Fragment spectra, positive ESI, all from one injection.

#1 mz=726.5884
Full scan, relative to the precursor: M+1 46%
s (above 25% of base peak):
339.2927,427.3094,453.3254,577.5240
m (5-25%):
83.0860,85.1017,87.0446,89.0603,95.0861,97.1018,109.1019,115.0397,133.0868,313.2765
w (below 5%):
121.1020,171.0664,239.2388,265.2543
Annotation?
The ion is C42H80NO8+. Likely class: Glycerolipids. Confidence 0.93. RT = 8.8 min CE 35.
Peaks:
  83.0860 C6H11+
  85.1017 C6H13+
  87.0446 C4H7O2+
  95.0861 C7H11+
  97.1018 C7H13+
  109.1019 C8H13+
  115.0397 C5H7O3+
  313.2765 C22H35N+•
  339.2927 C24H37N+•
  577.5240 C40H67NO+•

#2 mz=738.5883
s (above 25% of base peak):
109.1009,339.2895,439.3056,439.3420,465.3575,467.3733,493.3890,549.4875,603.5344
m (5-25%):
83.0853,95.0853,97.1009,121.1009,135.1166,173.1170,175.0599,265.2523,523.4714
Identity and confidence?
Best ion formula, uncertain: C43H80NO8+. RT = 8.8 min CE 35.
Peaks:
  83.0853 C6H11+
  95.0853 C7H11+
  97.1009 C7H13+
  109.1009 C8H13+
  135.1166 C10H15+
  173.1170 C9H17O3+
  175.0599 C7H11O5+
  265.2523 C18H33O+
  339.2895 C21H39O3+
  439.3056 C25H43O6+
  439.3420 C26H47O5+
  465.3575 C28H49O5+
  467.3733 C28H51O5+
  493.3890 C30H53O5+
  523.4714 C33H63O4+
  549.4875 C35H65O4+
  603.5344 C39H71O4+

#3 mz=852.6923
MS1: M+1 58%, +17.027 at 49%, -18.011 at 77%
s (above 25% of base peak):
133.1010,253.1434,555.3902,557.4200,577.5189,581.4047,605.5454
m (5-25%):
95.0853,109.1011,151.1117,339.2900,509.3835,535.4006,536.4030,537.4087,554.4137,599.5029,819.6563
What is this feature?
The ion is C47H96N3NaO6P+. This ion alone may not settle the call. Confidence 0.93. RT = 8.8 min CE 35.
Peaks:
  95.0853 C7H11+
  109.1011 C8H13+
  151.1117 C10H15O+
  535.4006 C29H57N2NaO3P+
  555.3902 C28H57N2NaO5P+
  581.4047 C30H59N2NaO5P+

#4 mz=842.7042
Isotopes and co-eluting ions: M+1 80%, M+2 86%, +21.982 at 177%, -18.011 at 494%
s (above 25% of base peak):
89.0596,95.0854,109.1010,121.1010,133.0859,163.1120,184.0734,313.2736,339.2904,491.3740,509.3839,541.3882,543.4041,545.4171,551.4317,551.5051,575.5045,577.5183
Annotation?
Precursor ion composition C49H97NO7P+; no structure assigned. RT = 9.0 min CE 35.
Peaks:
  95.0854 C7H11+
  109.1010 C8H13+
  163.1120 C11H15O+
  184.0734 C5H15NO4P+
  313.2736 C19H37O3+
  339.2904 C21H39O3+
  541.3882 C30H56NO5P+•
  551.5051 C35H67O4+
  575.5045 C37H67O4+
  577.5183 C37H69O4+

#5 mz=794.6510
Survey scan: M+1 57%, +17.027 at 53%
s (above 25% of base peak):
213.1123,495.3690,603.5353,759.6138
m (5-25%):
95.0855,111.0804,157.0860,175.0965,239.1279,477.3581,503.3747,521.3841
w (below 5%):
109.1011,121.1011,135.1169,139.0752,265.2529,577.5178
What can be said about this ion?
Likely formula C47H84O8 ([M+NH4]+, ion C47H88NO8+). Likely class: Glycerolipids. Confidence 0.99. RT = 9.1 min CE 35.
Peaks:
  95.0855 C7H11+
  111.0804 C7H11O+
  157.0860 C8H13O3+
  175.0965 C8H15O4+
  213.1123 C11H17O4+
  239.1279 C13H19O4+
  265.2529 C18H33O+
  477.3581 C29H49O5+
  495.3690 C29H51O6+
  521.3841 C31H53O6+
  577.5178 C37H69O4+
  603.5353 C39H71O4+
  759.6138 C47H83O7+ (loss of H2O + NH3)

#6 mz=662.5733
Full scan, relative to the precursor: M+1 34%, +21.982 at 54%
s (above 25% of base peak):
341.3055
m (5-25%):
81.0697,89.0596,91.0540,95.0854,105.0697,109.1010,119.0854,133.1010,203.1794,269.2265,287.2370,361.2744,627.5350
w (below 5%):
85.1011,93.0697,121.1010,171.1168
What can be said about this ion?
Level 3: DG 18:0_20:4 | C41H72O5 | [M+NH4]+. Double-bond positions are not determined. RT = 9.1 min CE 35.
Peaks:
  81.0697 C6H9+
  85.1011 C6H13+
  91.0540 C7H7+
  93.0697 C7H9+
  95.0854 C7H11+
  105.0697 C8H9+
  109.1010 C8H13+
  119.0854 C9H11+
  171.1168 C13H15+
  203.1794 C15H23+
  269.2265 C20H29+
  287.2370 C20H31O+
  341.3055 C21H41O3+
  361.2744 C23H37O3+
  627.5350 C41H71O4+ (loss of H2O + NH3)

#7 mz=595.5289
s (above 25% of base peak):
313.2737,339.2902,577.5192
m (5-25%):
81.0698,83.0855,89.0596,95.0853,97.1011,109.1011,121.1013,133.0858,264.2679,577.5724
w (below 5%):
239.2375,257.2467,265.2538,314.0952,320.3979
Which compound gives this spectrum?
Likely formula C37H70O5 ([M+H]+, ion C37H71O5+). Likely class: Glycerolipids. Confidence 0.99. RT = 9.1 min CE 35.
Peaks:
  81.0698 C6H9+
  83.0855 C6H11+
  95.0853 C7H11+
  97.1011 C7H13+
  109.1011 C8H13+
  239.2375 C16H31O+
  257.2467 C16H33O2+
  313.2737 C19H37O3+
  339.2902 C21H39O3+
  577.5192 C37H69O4+ (loss of H2O)

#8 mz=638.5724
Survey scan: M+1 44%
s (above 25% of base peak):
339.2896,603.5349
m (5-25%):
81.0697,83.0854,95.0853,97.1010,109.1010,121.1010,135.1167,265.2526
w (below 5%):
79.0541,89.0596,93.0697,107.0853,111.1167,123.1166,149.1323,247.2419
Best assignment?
Level 3: DG 18:1_18:1 | C39H72O5 | [M+NH4]+. RT = 9.2 min CE 35.
Peaks:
  81.0697 C6H9+
  83.0854 C6H11+
  95.0853 C7H11+
  97.1010 C7H13+
  109.1010 C8H13+
  135.1167 C10H15+
  265.2526 C18H33O+
  339.2896 C21H39O3+
  603.5349 C39H71O4+ (loss of H2O + NH3)

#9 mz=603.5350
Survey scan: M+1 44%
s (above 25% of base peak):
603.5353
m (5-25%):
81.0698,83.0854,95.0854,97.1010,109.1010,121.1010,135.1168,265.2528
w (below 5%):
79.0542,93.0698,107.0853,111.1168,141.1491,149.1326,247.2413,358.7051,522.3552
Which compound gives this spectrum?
The ion is C39H71O4+. Likely class: Glycerolipids. Confidence 0.96. RT = 9.2 min CE 35.
Peaks:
  79.0542 C6H7+
  81.0698 C6H9+
  83.0854 C6H11+
  93.0698 C7H9+
  95.0854 C7H11+
  97.1010 C7H13+
  107.0853 C8H11+
  109.1010 C8H13+
  111.1168 C8H15+
  135.1168 C10H15+
  149.1326 C11H17+
  247.2413 C18H31+
  265.2528 C18H33O+
  603.5353 C39H71O4+ precursor

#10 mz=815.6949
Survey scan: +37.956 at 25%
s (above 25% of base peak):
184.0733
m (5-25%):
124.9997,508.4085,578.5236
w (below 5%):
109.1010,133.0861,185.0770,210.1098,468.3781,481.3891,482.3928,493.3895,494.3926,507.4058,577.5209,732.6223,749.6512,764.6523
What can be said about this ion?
Likely formula C47H95N2O6P ([M+H]+, ion C47H96N2O6P+). Likely class: Sphingolipids. Confidence 0.93. RT = 9.2 min CE 35.
Peaks:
  124.9997 C2H6O4P+
  184.0733 C5H15NO4P+
  578.5236 C33H73NO4P+

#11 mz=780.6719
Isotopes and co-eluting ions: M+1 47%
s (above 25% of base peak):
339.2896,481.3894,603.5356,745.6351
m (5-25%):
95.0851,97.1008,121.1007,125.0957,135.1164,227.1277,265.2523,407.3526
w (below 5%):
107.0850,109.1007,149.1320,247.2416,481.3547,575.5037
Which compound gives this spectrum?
Likely formula C47H86O7 ([M+NH4]+, ion C47H90NO7+). Likely class: Glycerolipids. Confidence 0.97. RT = 9.2 min CE 35.
Peaks:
  95.0851 C7H11+
  97.1008 C7H13+
  107.0850 C8H11+
  109.1007 C8H13+
  125.0957 C8H13O+
  135.1164 C10H15+
  227.1277 C12H19O4+
  265.2523 C18H33O+
  339.2896 C21H39O3+
  407.3526 C26H47O3+
  481.3894 C29H53O5+
  575.5037 C37H67O4+
  603.5356 C39H71O4+
  745.6351 C47H85O6+ (loss of H2O + NH3)

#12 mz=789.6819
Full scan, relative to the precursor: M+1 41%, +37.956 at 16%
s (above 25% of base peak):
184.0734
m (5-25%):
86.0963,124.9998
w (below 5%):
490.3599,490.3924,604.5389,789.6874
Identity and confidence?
[M+H]+ of SM 40:0;O2, C45H93N2O6P (rule-based lipid annotation). Only the total of carbons and double bonds is known. RT = 9.2 min CE 35.
Peaks:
  86.0963 C5H12N+
  124.9998 C2H6O4P+
  184.0734 C5H15NO4P+
  789.6874 C45H94N2O6P+ precursor

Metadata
Organism: Homo sapiens
Instrument: Obitrap ID-X Tribrid
Time: 2-10 days (fresh, pre-placement)
Method: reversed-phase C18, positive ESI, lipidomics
Decomposition stage: Fresh
Material: tibial bone
Clinical group: deceased body donor
Data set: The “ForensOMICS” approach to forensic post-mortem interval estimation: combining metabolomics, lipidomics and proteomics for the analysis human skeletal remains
